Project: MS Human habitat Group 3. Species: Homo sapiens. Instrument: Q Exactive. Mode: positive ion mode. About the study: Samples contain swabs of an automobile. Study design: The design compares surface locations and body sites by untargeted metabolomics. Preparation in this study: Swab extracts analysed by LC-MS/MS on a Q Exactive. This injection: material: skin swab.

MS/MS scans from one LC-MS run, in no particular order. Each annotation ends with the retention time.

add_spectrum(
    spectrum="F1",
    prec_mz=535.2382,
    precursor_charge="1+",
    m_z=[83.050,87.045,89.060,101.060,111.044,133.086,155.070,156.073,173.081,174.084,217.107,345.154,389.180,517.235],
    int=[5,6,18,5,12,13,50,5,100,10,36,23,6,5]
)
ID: Ion C24H39O13+, likely [M+H]+ of C24H38O13; structure open. Estimated probability 0.90. Retention time: 3.77 min.
Candidates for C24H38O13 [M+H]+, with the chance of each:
O=C(O)CCCCC(=O)OCCOCCOC(=O)CCCCC(=O)OCCOC(=O)CCCCC(=O)O (in silico), p=0.10
not listed, p=0.90
Peak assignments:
83.050 = C5H7O+
87.045 = C4H7O2+
89.060 = C4H9O2+
101.060 = C5H9O2+
111.044 = C6H7O2+
155.070 = C8H11O3+
173.081 = C8H13O4+
217.107 = C10H17O5+
345.154 = C16H25O8+
389.180 = C18H29O9+

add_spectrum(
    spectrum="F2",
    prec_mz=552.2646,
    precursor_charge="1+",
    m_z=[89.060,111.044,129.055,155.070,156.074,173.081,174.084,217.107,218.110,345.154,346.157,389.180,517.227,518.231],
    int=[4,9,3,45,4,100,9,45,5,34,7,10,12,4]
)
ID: Ion C24H42NO13+, likely [M+NH4]+ of C24H38O13; structure open. Estimated probability 0.98. Retention time: 3.75 min.
Candidates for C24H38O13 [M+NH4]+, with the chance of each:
O=C(O)CCCCC(=O)OCCOC(=O)CCCCC(=O)OCCOC(=O)CCCCC(=O)OCCO (in silico), p=0.08
O=C(O)CCCCC(=O)OCCOCCOC(=O)CCCCC(=O)OCCOC(=O)CCCCC(=O)O (in silico), p=0.03
not listed, p=0.89
Peak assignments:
89.060 = C4H9O2+
111.044 = C6H7O2+
155.070 = C8H11O3+
173.081 = C8H13O4+
217.107 = C10H17O5+
345.154 = C16H25O8+
389.180 = C18H29O9+
517.227 = C24H37O12+

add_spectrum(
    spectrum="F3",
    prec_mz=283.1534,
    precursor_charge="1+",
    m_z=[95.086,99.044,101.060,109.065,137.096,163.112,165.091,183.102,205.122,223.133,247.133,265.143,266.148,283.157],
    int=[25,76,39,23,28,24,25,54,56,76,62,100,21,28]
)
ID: C15H23O5+ fits the precursor and fragments; [M+H]+ of C15H22O5. Structure not assigned. Retention time: 3.10 min.
Peak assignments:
95.086 = C7H11+
99.044 = C5H7O2+
101.060 = C5H9O2+
109.065 = C7H9O+
137.096 = C9H13O+
163.112 = C11H15O+
165.091 = C10H13O2+
183.102 = C10H15O3+
205.122 = C13H17O2+
223.133 = C13H19O3+
247.133 = C15H19O3+
265.143 = C15H21O4+
283.157 = C15H23O5+ (precursor)

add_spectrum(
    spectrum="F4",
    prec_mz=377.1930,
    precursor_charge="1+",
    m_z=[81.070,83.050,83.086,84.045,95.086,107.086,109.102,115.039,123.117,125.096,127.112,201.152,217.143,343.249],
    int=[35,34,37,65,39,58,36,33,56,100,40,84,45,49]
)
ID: The ion is C19H30NaO6+. Another ion of the same compound would help confirm this. Estimated probability 0.90. Retention time: 4.98 min.
Peak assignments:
81.070 = C6H9+
83.050 = C5H7O+
83.086 = C6H11+
95.086 = C7H11+
107.086 = C8H11+
109.102 = C8H13+
115.039 = C5H7O3+
123.117 = C9H15+
125.096 = C8H13O+
127.112 = C8H15O+
217.143 = C11H21O4+

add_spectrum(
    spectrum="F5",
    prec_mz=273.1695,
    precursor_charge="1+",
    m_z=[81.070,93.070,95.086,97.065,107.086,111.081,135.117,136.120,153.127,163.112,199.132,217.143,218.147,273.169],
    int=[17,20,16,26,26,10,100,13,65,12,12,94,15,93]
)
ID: Ion C14H25O5+, likely [M+H]+ of C14H24O5; structure open. Estimated probability 0.86. Retention time: 3.37 min.
Peak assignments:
81.070 = C6H9+
93.070 = C7H9+
95.086 = C7H11+
97.065 = C6H9O+
107.086 = C8H11+
111.081 = C7H11O+
135.117 = C10H15+
153.127 = C10H17O+
163.112 = C11H15O+
199.132 = C11H19O3+
217.143 = C11H21O4+
273.169 = C14H25O5+ (precursor)

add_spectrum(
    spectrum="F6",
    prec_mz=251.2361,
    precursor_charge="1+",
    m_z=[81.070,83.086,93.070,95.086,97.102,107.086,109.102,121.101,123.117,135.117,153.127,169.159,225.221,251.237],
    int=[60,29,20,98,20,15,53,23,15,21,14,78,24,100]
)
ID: The ion is C17H31O+. Estimated probability 0.99. Retention time: 5.44 min.
Peak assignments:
81.070 = C6H9+
83.086 = C6H11+
93.070 = C7H9+
95.086 = C7H11+
97.102 = C7H13+
107.086 = C8H11+
109.102 = C8H13+
121.101 = C9H13+
123.117 = C9H15+
135.117 = C10H15+
153.127 = C10H17O+
169.159 = C11H21O+
225.221 = C15H29O+
251.237 = C17H31O+ (precursor)

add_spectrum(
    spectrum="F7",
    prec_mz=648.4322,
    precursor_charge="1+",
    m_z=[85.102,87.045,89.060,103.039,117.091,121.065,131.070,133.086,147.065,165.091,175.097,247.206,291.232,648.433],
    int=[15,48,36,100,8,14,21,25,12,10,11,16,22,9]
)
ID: Ion C33H62NO11+, likely [M+NH4]+ of C33H58O11; structure open. Estimated probability 0.96. Retention time: 5.43 min.
Candidates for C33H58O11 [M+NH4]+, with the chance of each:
CCCCCCCCCc1ccc(OCCOCCOCCOCCOCCOCCOCCOCCOCC(=O)O)cc1 (in silico), p=0.11
CCC(C)CCC(CC)c1ccc(OCCOCCOCCOCCOCCOCCOCCOCCOCC(=O)O)cc1, p=0.05
not listed, p=0.84
Peak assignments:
85.102 = C6H13+
87.045 = C4H7O2+
89.060 = C4H9O2+
103.039 = C4H7O3+
117.091 = C6H13O2+
121.065 = C8H9O+
131.070 = C6H11O3+
147.065 = C6H11O4+
165.091 = C10H13O2+
175.097 = C8H15O4+
247.206 = C17H27O+
291.232 = C19H31O2+
648.433 = C33H62NO11+ (precursor)

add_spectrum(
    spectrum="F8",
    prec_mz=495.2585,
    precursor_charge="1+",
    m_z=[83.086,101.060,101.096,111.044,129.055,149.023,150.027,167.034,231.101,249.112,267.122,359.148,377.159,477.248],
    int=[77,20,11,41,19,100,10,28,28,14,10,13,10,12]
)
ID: The ion is C26H39O9+. Estimated probability 0.96. Retention time: 4.99 min.
Peak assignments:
83.086 = C6H11+
101.060 = C5H9O2+
101.096 = C6H13O+
111.044 = C6H7O2+
129.055 = C6H9O3+
149.023 = C8H5O3+
167.034 = C8H7O4+
231.101 = C14H15O3+
249.112 = C14H17O4+
267.122 = C14H19O5+
377.159 = C20H25O7+
477.248 = C26H37O8+

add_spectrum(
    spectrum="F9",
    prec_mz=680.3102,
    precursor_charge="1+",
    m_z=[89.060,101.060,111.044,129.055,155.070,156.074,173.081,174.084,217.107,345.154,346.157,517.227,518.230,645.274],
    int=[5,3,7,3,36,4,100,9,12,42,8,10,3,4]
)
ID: Ion C30H50NO16+, likely [M+NH4]+ of C30H46O16; structure open. Estimated probability 0.91. Retention time: 4.27 min.
Candidates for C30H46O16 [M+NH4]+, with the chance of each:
O=C(O)CCCCC(=O)OCCOC(=O)CCCCC(=O)OCCOC(=O)CCCCC(=O)OCCOC(=O)CCCCC(=O)O (in silico), p=0.19
not listed, p=0.81
Peak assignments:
89.060 = C4H9O2+
111.044 = C6H7O2+
155.070 = C8H11O3+
173.081 = C8H13O4+
217.107 = C10H17O5+
345.154 = C16H25O8+
517.227 = C24H37O12+

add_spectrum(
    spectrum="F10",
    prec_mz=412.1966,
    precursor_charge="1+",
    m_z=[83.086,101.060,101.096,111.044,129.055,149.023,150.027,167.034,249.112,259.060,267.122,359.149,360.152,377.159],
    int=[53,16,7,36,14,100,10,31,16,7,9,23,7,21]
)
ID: Ion C20H30NO8+, likely [M+NH4]+ of C20H26O8; structure open. Estimated probability 0.93. Retention time: 4.40 min.
Peak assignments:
83.086 = C6H11+
101.060 = C5H9O2+
101.096 = C6H13O+
111.044 = C6H7O2+
129.055 = C6H9O3+
149.023 = C8H5O3+
167.034 = C8H7O4+
249.112 = C14H17O4+
267.122 = C14H19O5+
359.149 = C20H23O6+
377.159 = C20H25O7+

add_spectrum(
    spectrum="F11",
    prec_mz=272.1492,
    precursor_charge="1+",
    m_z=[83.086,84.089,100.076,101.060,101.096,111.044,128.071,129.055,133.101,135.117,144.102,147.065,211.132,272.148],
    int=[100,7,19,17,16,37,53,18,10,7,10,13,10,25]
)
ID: Tentative composition C13H22NO5+. Estimated probability 0.82. Retention time: 3.26 min.
Peak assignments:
83.086 = C6H11+
100.076 = C5H10NO+
101.060 = C5H9O2+
101.096 = C6H13O+
111.044 = C6H7O2+
128.071 = C6H10NO2+
129.055 = C6H9O3+
135.117 = C10H15+
144.102 = C7H14NO2+
147.065 = C6H11O4+
211.132 = C12H19O3+
272.148 = C13H22NO5+ (precursor)

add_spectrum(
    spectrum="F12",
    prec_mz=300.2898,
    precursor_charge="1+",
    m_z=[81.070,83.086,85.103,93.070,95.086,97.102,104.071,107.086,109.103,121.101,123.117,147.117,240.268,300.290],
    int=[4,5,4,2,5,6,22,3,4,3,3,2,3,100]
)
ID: The ion is C18H38NO2+. Estimated probability 1.00. Retention time: 5.07 min.
Peak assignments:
81.070 = C6H9+
83.086 = C6H11+
93.070 = C7H9+
95.086 = C7H11+
97.102 = C7H13+
104.071 = C4H10NO2+
107.086 = C8H11+
121.101 = C9H13+
123.117 = C9H15+
147.117 = C11H15+
240.268 = C16H34N+
300.290 = C18H38NO2+ (precursor)

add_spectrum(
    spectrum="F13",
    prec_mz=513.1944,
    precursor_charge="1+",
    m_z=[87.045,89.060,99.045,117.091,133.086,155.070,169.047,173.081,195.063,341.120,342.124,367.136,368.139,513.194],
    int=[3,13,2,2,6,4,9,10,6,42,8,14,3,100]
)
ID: Ion C22H34NaO12+, likely [M+Na]+ of C22H34O12; structure open. Estimated probability 0.94. Retention time: 3.72 min.
Candidates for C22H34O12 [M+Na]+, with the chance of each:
O=C(O)CCCCC(=O)OCCOC(=O)CCCCC(=O)OCCOC(=O)CCCCC(=O)O (in silico), p=0.13
not listed, p=0.87
Peak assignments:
87.045 = C4H7O2+
89.060 = C4H9O2+
99.045 = C5H7O2+
117.091 = C6H13O2+
155.070 = C8H11O3+
169.047 = C6H10NaO4+
173.081 = C8H13O4+
195.063 = C8H12NaO4+
341.120 = C14H22NaO8+
367.136 = C16H24NaO8+
513.194 = C22H34NaO12+ (precursor)

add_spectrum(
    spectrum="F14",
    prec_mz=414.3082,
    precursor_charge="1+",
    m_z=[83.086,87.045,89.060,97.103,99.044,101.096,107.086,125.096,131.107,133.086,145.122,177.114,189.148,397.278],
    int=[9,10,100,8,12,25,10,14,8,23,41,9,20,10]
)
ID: Ion C19H44NO8+, likely [M+NH4]+ of C19H40O8; structure open. Estimated probability 0.95. Retention time: 3.49 min.
Candidates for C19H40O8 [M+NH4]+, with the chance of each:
CCCCOCCOCCOCCOCCOCCOCCOCCOC, p=0.10
not listed, p=0.90
Peak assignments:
83.086 = C6H11+
87.045 = C4H7O2+
89.060 = C4H9O2+
99.044 = C5H7O2+
101.096 = C6H13O+
107.086 = C8H11+
125.096 = C8H13O+
131.107 = C7H15O2+
145.122 = C8H17O2+
189.148 = C10H21O3+

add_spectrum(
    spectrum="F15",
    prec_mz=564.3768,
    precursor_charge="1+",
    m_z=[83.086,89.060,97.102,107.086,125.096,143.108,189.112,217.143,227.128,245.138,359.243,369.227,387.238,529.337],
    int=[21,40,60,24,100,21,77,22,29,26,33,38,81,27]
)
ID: Ion C28H54NO10+, likely [M+NH4]+ of C28H50O10; structure open. Estimated probability 0.95. Retention time: 4.72 min.
Peak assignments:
83.086 = C6H11+
89.060 = C4H9O2+
97.102 = C7H13+
107.086 = C8H11+
125.096 = C8H13O+
189.112 = C9H17O4+
217.143 = C11H21O4+
227.128 = C12H19O4+
245.138 = C12H21O5+
359.243 = C19H35O6+
387.238 = C20H35O7+
529.337 = C28H49O9+

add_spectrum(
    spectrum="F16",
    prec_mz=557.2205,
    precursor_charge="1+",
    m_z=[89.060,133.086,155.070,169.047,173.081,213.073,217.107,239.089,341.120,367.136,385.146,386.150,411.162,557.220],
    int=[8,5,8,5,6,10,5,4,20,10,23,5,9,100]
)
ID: Ion C24H38NaO13+, likely [M+Na]+ of C24H38O13; structure open. Estimated probability 0.96. Retention time: 3.75 min.
Candidates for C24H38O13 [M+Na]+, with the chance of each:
O=C(O)CCCCC(=O)OCCOC(=O)CCCCC(=O)OCCOC(=O)CCCCC(=O)OCCO (in silico), p=0.17
not listed, p=0.83
Peak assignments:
89.060 = C4H9O2+
155.070 = C8H11O3+
169.047 = C6H10NaO4+
173.081 = C8H13O4+
213.073 = C8H14NaO5+
217.107 = C10H17O5+
239.089 = C10H16NaO5+
341.120 = C14H22NaO8+
367.136 = C16H24NaO8+
385.146 = C16H26NaO9+
411.162 = C18H28NaO9+
557.220 = C24H38NaO13+ (precursor)

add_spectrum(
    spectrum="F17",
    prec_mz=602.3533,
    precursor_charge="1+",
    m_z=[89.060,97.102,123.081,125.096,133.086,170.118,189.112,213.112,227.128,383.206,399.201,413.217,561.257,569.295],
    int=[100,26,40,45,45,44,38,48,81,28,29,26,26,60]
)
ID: The ion is C30H52NO11+. Another ion of the same compound would help confirm this. Estimated probability 0.92. Retention time: 4.62 min.
Peak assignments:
89.060 = C4H9O2+
97.102 = C7H13+
123.081 = C8H11O+
125.096 = C8H13O+
170.118 = C9H16NO2+
189.112 = C9H17O4+
213.112 = C11H17O4+
227.128 = C12H19O4+
383.206 = C20H31O7+
399.201 = C20H31O8+
413.217 = C21H33O8+

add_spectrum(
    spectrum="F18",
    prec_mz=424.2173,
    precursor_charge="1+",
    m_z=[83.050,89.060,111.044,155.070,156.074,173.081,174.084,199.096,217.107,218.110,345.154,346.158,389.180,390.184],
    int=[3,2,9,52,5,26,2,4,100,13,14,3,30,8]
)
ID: Ion C18H34NO10+, likely [M+NH4]+ of C18H30O10; structure open. Class: Carboxylic acids and derivatives. Estimated probability 0.95. Retention time: 3.04 min.
Candidates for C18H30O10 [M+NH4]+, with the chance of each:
O=C(CCCCC(=O)OCCOC(=O)CCCCC(=O)OCCO)OCCO, p=0.47
O=C(O)CCCCC(=O)OCCOCCOCCOC(=O)CCCCC(=O)O, p=0.06
not listed, p=0.47
Peak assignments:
111.044 = C6H7O2+
155.070 = C8H11O3+
173.081 = C8H13O4+
199.096 = C10H15O4+
217.107 = C10H17O5+
345.154 = C16H25O8+
389.180 = C18H29O9+

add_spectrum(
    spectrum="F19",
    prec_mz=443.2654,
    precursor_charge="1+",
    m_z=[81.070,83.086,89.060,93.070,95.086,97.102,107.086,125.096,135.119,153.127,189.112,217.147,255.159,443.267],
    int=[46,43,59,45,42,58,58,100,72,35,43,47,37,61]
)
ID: The ion is C23H39O8+. Estimated probability 0.99. Retention time: 4.55 min.
Peak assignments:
81.070 = C6H9+
83.086 = C6H11+
89.060 = C4H9O2+
93.070 = C7H9+
95.086 = C7H11+
97.102 = C7H13+
107.086 = C8H11+
125.096 = C8H13O+
153.127 = C10H17O+
189.112 = C9H17O4+
255.159 = C14H23O4+
443.267 = C23H39O8+ (precursor)

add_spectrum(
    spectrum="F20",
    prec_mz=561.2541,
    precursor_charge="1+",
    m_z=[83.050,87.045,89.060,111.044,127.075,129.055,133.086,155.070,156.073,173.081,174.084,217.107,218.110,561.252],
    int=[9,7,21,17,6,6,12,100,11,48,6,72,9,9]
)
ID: Formula C26H40O13 ([M+H]+), rings plus double bonds: 7. No structure assigned. Retention time: 3.77 min.
Peak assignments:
83.050 = C5H7O+
87.045 = C4H7O2+
89.060 = C4H9O2+
111.044 = C6H7O2+
127.075 = C7H11O2+
129.055 = C6H9O3+
155.070 = C8H11O3+
173.081 = C8H13O4+
217.107 = C10H17O5+
561.252 = C26H41O13+ (precursor)

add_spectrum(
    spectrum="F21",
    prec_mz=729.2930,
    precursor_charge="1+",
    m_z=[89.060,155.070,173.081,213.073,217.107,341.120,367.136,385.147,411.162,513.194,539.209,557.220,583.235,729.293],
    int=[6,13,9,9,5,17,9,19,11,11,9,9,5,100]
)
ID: Ion C32H50NaO17+, likely [M+Na]+ of C32H50O17; structure open. Estimated probability 0.94. Retention time: 4.29 min.
Peak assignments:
89.060 = C4H9O2+
155.070 = C8H11O3+
173.081 = C8H13O4+
213.073 = C8H14NaO5+
217.107 = C10H17O5+
341.120 = C14H22NaO8+
367.136 = C16H24NaO8+
385.147 = C16H26NaO9+
411.162 = C18H28NaO9+
513.194 = C22H34NaO12+
539.209 = C24H36NaO12+
557.220 = C24H38NaO13+
729.293 = C32H50NaO17+ (precursor)

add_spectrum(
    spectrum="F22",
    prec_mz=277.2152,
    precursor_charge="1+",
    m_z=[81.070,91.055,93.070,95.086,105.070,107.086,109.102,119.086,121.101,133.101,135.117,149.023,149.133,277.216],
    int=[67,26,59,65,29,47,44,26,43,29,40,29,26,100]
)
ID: The ion is C18H29O2+. Estimated probability 1.00. Retention time: 4.94 min.
Peak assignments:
81.070 = C6H9+
91.055 = C7H7+
93.070 = C7H9+
95.086 = C7H11+
105.070 = C8H9+
107.086 = C8H11+
109.102 = C8H13+
119.086 = C9H11+
121.101 = C9H13+
135.117 = C10H15+
149.133 = C11H17+
277.216 = C18H29O2+ (precursor)

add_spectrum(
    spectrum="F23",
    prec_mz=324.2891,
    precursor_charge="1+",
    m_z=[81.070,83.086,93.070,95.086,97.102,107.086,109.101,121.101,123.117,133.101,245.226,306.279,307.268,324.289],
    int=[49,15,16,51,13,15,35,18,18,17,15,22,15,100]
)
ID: The ion is C20H38NO2+. Estimated probability 1.00. Retention time: 5.05 min.
Peak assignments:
81.070 = C6H9+
83.086 = C6H11+
93.070 = C7H9+
95.086 = C7H11+
97.102 = C7H13+
107.086 = C8H11+
109.101 = C8H13+
121.101 = C9H13+
123.117 = C9H15+
245.226 = C18H29+
306.279 = C20H36NO+
324.289 = C20H38NO2+ (precursor)

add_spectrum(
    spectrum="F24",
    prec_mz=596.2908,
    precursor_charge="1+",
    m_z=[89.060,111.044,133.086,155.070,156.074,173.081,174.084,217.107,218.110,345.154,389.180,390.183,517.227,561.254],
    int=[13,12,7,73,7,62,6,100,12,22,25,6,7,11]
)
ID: Ion C26H46NO14+, likely [M+NH4]+ of C26H42O14; structure open. Estimated probability 0.91. Retention time: 3.76 min.
Candidates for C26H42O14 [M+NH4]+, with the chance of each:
O=C(O)CCCCC(=O)OCCOCCOC(=O)CCCCC(=O)OCCOCCOC(=O)CCCCC(=O)O (in silico), p=0.19
not listed, p=0.81
Peak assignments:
89.060 = C4H9O2+
111.044 = C6H7O2+
155.070 = C8H11O3+
173.081 = C8H13O4+
217.107 = C10H17O5+
345.154 = C16H25O8+
389.180 = C18H29O9+
517.227 = C24H37O12+
561.254 = C26H41O13+

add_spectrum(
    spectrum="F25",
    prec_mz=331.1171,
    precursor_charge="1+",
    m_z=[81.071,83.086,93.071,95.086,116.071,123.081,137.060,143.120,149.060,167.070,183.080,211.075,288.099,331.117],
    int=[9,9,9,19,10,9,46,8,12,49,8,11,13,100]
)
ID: The ion is C18H19O6+. Estimated probability 0.97. Retention time: 3.80 min.
Peak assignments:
83.086 = C6H11+
95.086 = C7H11+
123.081 = C8H11O+
137.060 = C8H9O2+
149.060 = C9H9O2+
167.070 = C9H11O3+
183.080 = C13H11O+
211.075 = C14H11O2+
288.099 = C16H16O5+•
331.117 = C18H19O6+ (precursor)

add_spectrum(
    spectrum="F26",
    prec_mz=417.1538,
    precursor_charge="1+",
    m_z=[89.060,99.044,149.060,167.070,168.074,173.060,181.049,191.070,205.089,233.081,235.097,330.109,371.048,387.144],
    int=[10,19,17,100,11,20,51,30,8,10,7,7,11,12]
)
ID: The ion is C22H25O8+. Estimated probability 1.00. Retention time: 3.67 min.
Peak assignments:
89.060 = C4H9O2+
99.044 = C5H7O2+
149.060 = C9H9O2+
167.070 = C9H11O3+
173.060 = C11H9O2+
181.049 = C9H9O4+
191.070 = C11H11O3+
233.081 = C13H13O4+
235.097 = C13H15O4+
387.144 = C21H23O7+

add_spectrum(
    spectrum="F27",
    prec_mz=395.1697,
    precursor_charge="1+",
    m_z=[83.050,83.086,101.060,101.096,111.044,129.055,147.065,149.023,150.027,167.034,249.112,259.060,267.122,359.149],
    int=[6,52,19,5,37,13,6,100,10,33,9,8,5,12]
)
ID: Ion C20H27O8+, likely [M+H]+ of C20H26O8; structure open. Estimated probability 0.97. Retention time: 4.40 min.
Peak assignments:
83.050 = C5H7O+
83.086 = C6H11+
101.060 = C5H9O2+
101.096 = C6H13O+
111.044 = C6H7O2+
129.055 = C6H9O3+
147.065 = C6H11O4+
149.023 = C8H5O3+
167.034 = C8H7O4+
249.112 = C14H17O4+
267.122 = C14H19O5+
359.149 = C20H23O6+

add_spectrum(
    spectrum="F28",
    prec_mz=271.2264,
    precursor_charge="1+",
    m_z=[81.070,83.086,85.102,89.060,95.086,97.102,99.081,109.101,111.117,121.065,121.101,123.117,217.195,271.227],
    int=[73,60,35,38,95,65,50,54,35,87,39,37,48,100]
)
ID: Ion C16H31O3+, likely [M+H]+ of C16H30O3; structure open. Estimated probability 0.91. Retention time: 5.28 min.
Peak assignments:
81.070 = C6H9+
83.086 = C6H11+
85.102 = C6H13+
95.086 = C7H11+
97.102 = C7H13+
99.081 = C6H11O+
109.101 = C8H13+
111.117 = C8H15+
121.065 = C8H9O+
121.101 = C9H13+
123.117 = C9H15+
217.195 = C16H25+
271.227 = C16H31O3+ (precursor)

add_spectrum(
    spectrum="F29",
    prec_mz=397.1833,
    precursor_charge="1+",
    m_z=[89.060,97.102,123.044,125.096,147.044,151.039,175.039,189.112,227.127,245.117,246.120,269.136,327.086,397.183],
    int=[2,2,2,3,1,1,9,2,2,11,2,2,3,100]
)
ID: Ion C18H30NaO8+, likely [M+Na]+ of C18H30O8; structure open. Another ion of the same compound would help confirm this. Estimated probability 0.92. Retention time: 3.97 min.
Peak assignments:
89.060 = C4H9O2+
97.102 = C7H13+
123.044 = C7H7O2+
125.096 = C8H13O+
147.044 = C9H7O2+
151.039 = C8H7O3+
175.039 = C10H7O3+
189.112 = C9H17O4+
227.127 = C12H19O4+
245.117 = C15H17O3+
269.136 = C12H22NaO5+
397.183 = C18H30NaO8+ (precursor)

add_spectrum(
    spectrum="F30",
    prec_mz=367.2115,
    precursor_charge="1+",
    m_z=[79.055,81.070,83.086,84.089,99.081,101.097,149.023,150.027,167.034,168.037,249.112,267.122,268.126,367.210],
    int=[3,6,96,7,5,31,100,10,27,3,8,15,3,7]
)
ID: The ion is C20H31O6+. Estimated probability 0.93. Retention time: 4.46 min.
Peak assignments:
81.070 = C6H9+
83.086 = C6H11+
99.081 = C6H11O+
101.097 = C6H13O+
149.023 = C8H5O3+
167.034 = C8H7O4+
249.112 = C14H17O4+
267.122 = C14H19O5+
367.210 = C20H31O6+ (precursor)

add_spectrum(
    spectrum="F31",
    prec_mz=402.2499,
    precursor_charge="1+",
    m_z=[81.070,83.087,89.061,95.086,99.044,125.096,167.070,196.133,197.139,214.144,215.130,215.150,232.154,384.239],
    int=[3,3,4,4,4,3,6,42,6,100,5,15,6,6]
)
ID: Ion C20H36NO7+, likely [M+H]+ of C20H35NO7; structure open. Estimated probability 0.91. Retention time: 3.68 min.
Candidates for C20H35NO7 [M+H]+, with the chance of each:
O=C(O)CCCCCCCC(=O)NCCOC(=O)CCCCCCCC(=O)O (in silico), p=0.14
not listed, p=0.86
Peak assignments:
95.086 = C7H11+
167.070 = C9H11O3+
196.133 = C11H18NO2+
214.144 = C11H20NO3+
232.154 = C11H22NO4+
384.239 = C20H34NO6+
